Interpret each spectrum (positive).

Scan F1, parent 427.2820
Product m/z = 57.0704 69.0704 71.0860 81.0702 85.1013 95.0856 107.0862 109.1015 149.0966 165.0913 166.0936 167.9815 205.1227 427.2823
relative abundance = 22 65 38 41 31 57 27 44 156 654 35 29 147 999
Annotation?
Level 3: related to the [M+H]+ ion of 5-[(Z)-12-(3,5-dihydroxyphenyl)dodec-8-enyl]benzene-1,3-diol, Oc1cc(O)cc(CCCC=CCCCCCCCc2cc(O)cc(O)c2)c1, with +C3H6 (+42.0470 Da). That gives C27H38O4 ([M+H]+). The link is tentative. RT = 428 s.
Peak formulas, by exact mass: 69.0704: C5H9+; 81.0702: C6H9+; 95.0856: C7H11+; 107.0862: C8H11+; 109.1015: C8H13+; 149.0966: C10H13O+; 165.0913: C10H13O2+; 205.1227: C13H17O2+; 427.2823: precursor

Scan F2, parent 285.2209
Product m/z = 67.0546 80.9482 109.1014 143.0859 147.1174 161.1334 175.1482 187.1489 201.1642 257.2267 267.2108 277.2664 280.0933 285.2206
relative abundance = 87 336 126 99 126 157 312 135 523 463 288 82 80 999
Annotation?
The ion is C20H29O+. (p = 0.99). RT = 453 s.
Peak formulas, by exact mass: 67.0546: C5H7+; 109.1014: C8H13+; 143.0859: C11H11+; 147.1174: C11H15+; 161.1334: C12H17+; 175.1482: C13H19+; 187.1489: C14H19+ (C6H10O lost); 201.1642: C15H21+ (C5H8O lost); 257.2267: C19H29+ (CO lost); 267.2108: C20H27+ (H2O lost); 285.2206: precursor

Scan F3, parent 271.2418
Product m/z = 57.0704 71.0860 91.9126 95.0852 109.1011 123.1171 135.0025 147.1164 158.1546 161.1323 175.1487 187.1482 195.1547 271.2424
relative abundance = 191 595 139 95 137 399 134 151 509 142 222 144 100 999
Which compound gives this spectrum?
The ion is C20H31+. (p = 0.95). RT = 472 s.
Peak formulas, by exact mass: 57.0704: C4H9+; 71.0860: C5H11+; 95.0852: C7H11+; 109.1011: C8H13+; 123.1171: C9H15+; 147.1164: C11H15+; 161.1323: C12H17+; 175.1487: C13H19+ (C7H12 lost); 187.1482: C14H19+ (C6H12 lost); 271.2424: precursor
Structure candidates for C20H30 [M+H]+, most likely first: Abietatriene, CC(C)c1ccc2c(c1)CCC1C(C)(C)CCCC21C: 0.13; none of these: 0.87

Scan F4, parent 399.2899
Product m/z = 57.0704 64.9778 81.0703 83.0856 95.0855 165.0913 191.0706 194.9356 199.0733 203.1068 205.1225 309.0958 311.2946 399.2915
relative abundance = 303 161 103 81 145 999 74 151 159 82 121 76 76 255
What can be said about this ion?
The ion is C26H39O3+. (p = 0.91). RT = 421 s.
Peak formulas, by exact mass: 57.0704: C4H9+; 81.0703: C6H9+; 83.0856: C6H11+; 95.0855: C7H11+; 165.0913: C10H13O2+; 191.0706: C11H11O3+; 203.1068: C13H15O2+; 205.1225: C13H17O2+; 399.2915: precursor

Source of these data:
Species: Rattus norvegicus
Instrument: Q Exactive
Preparation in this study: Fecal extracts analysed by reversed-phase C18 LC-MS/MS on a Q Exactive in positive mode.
Sample: material: feces; setting: normal light-dark cycle; treatment: control diet
Project: ONR Primary - Rat - fecal
Accession: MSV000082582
